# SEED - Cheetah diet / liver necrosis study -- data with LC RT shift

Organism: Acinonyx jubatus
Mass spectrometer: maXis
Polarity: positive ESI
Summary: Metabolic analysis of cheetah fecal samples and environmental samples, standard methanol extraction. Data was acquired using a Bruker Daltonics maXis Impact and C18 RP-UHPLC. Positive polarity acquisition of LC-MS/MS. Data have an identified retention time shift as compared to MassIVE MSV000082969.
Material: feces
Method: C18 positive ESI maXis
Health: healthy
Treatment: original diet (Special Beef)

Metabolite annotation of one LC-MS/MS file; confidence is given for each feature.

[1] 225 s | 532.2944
335.2365	100	C24H31O+
460.2521	59	C26H38NO4S+
126.0217	52	C2H8NO3S+
317.2266	43	C24H29+
227.1437	29
336.2390	29
208.0643	27
478.2627	20	C26H40NO5S+
209.1317	19	C16H17+
253.1595	18
225.1628	17	C17H21+
461.2545	15
157.0996	13
235.1475	13	C18H19+
318.2269	11	C16H32NO5+
197.1339	11
211.1484	11	C16H19+
506.1850	11
307.2394	11
199.1470	10	C15H19+
462.2523	9	C22H40NO7S+
267.1754	9
Which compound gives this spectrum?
C26H46NO8S+; most likely C26H45NO8S as [M+H]+. No structure assigned. Likely class: Steroids and steroid derivatives.
Ranked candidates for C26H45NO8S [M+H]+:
CC(CCC(=O)NCCS(=O)(=O)O)C1CCC2(O)C3C(O)CC4CC(O)CC(O)C4(C)C3CCC12C 0.04
CC(CCC(=O)NCCS(=O)(=O)O)C1CCC2C3C(O)C(O)C4CC(O)CCC4(C)C3CC(O)C12C (in silico) 0.03
CC(CCC(=O)NCCS(=O)(=O)O)C1CCC2C3C(O)CC4CC(O)CC(O)C4(C)C3CC(O)C12C (in silico) 0.03
other 0.90

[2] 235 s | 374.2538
374.2543	100	C19H36NO6+ (precursor)
183.1384	73
135.1160	47	C10H15+
109.1001	44	C8H13+
85.0281	44	C4H5O2+
127.1115	42	C8H15O+
153.1283	27
171.1376	27	C10H19O2+
93.0686	17	C7H9+
151.1135	15
372.2419	15
105.0677	15
107.0835	14
165.1281	13
181.0940	13
149.1331	12
144.1024	11	C7H14NO2+
297.1687	10	C16H25O5+
302.1411	10
357.1432	9
136.1175	9
121.1024	9
Best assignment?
acylcarnitine; CAR 12:1;O2; C19H35NO6; [M+H]+. The places of the oxygens and of any double bond are not determined.

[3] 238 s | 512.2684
209.1322	100	C16H17+
333.2216	36	C24H29O+
351.2318	24	C24H31O2+
210.1355	18
126.0215	17	C2H8NO3S+
476.2469	16	C26H38NO5S+
227.1430	14	C16H19O+
334.2241	10
315.2112	9
199.1476	7	C15H19+
458.2369	7
352.2352	7
477.2503	5
293.1902	5
208.0632	5	C7H14NO4S+
183.1165	5	C14H15+
275.1798	4
223.1482	4	C17H19+
215.1432	3	C15H19O+
211.1458	3
255.0643	3
197.1321	3	C15H17+
Identity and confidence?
Level 3: related to the [M+H-H2O]+ ion of Taurocholic acid, CC(CCC(=O)NCCS(=O)(=O)O)C1CCC2C3C(O)CC4CC(O)CCC4(C)C3CC(O)C12C, with +O -H2 (+13.9793 Da). Ion formula C26H42NO7S+. The link is tentative.

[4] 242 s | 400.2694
400.2697	100	C21H38NO6+ (precursor)
161.1315	80	C12H17+
121.1003	51	C9H13+
119.0845	33	C9H11+
163.1472	24	C12H19+
197.1521	22	C12H21O2+
135.1158	22	C10H15+
144.1012	20	C7H14NO2+
133.1012	17	C10H13+
105.0694	16	C8H9+
85.0275	16	C4H5O2+
179.1425	14	C12H19O+
95.0846	14	C7H11+
93.0684	11
221.1562	11
398.2525	10
145.1022	9
97.0643	9	C6H9O+
107.0851	9	C8H11+
137.1303	9
175.1472	9	C13H19+
117.0694	9	C9H9+
What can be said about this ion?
C21H38NO6+; most likely C21H37NO6 as [M+H]+. No structure assigned.

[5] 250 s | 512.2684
209.1322	100	C16H17+
126.0209	75	C2H8NO3S+
462.2652	52
509.2870	50
337.2521	45	C24H33O+
384.2749	43	C21H38NO5+
333.2210	42	C24H29O+
227.1424	35	C16H19O+
208.0636	27	C7H14NO4S+
171.0789	26	C12H11O+
351.2317	25	C24H31O2+
510.2914	23
319.2425	16	C24H31+
210.1356	16
297.2067	16	C20H27NO+•
385.2769	15
199.1478	15	C15H19+
476.2503	14
330.1722	14	C16H28NO4S+
458.2359	13	C26H36NO4S+
85.0288	11	C4H5O2+
213.1619	11
What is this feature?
The ion is C26H42NO7S+. Likely class: Steroids and steroid derivatives.

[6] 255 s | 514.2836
335.2374	100	C24H31O+
353.2473	53	C24H33O2+
227.1431	36	C16H19O+
460.2516	30	C26H38NO4S+
478.2651	29
126.0214	29	C2H8NO3S+
462.2655	27
317.2276	25	C21H33S+
208.0638	23	C7H14NO4S+
336.2391	22
307.2411	21	C23H31+
199.1465	19	C15H19+
354.2488	18
209.1319	18	C16H17+
337.2509	16	C24H33O+
253.1594	16
243.1376	14	C16H19O2+
479.2660	13
235.1491	13
213.1636	12	C16H21+
225.1638	11	C17H21+
461.2566	10
Identity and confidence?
The ion is C26H44NO7S+. Likely class: Steroids and steroid derivatives.

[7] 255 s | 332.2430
85.0281	100	C4H5O2+
332.2445	28	C17H34NO5+ (precursor)
144.1010	14	C7H14NO2+
145.0488	11	C6H9O4+
135.1153	6
255.1606	5
86.0301	4
111.1175	3
133.1006	3
97.0633	3
95.0850	3
153.1290	2
147.1138	2
69.0711	2
What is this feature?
acylcarnitine; CAR 10:0;O; C17H33NO5; [M+H]+. The places of the oxygens and of any double bond are not determined.

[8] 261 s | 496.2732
353.2477	100	C24H33O2+
335.2365	92	C24H31O+
126.0213	76	C2H8NO3S+
478.2624	55	C26H40NO5S+
460.2522	41	C26H38NO4S+
177.1271	37	C12H17O+
354.2514	34
159.1167	31	C12H15+
336.2396	27
317.2261	25	C24H29+
157.1007	24	C12H13+
208.0642	23
175.1115	22	C12H15O+
211.1488	22
147.1172	21	C11H15+
229.1586	20	C16H21O+
97.0641	19	C6H9O+
163.1112	18	C11H15O+
173.1315	17	C13H17+
171.1170	17	C13H15+
371.2580	16	C24H35O3+
215.1431	15	C15H19O+
Best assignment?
The ion is C26H42NO6S+. Likely class: Steroids and steroid derivatives.
